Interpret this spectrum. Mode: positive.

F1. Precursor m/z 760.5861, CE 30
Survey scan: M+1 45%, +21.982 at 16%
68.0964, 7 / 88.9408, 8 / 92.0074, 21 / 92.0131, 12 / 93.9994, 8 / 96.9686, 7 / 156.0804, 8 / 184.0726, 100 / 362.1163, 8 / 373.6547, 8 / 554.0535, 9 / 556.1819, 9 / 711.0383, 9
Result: Fragments are those of a phosphatidylcholine. Mass fits PC 34:1, C42H82NO8P, as [M+H]+. Only the total of carbons and double bonds is known. tR 1.2 min.

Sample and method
Species: Mus musculus
Instrument: Thermo Q Exactive Orbitrap
Sample metadata: treatment: iso-FA 16:0[D7] tracer; genotype: Bckdha knockout; material: differentiated adipocytes (cultured cells); dose: 100 uM; strain: 3T3-L1; cobalamin: 500 nM; time: 96 h
Dataset: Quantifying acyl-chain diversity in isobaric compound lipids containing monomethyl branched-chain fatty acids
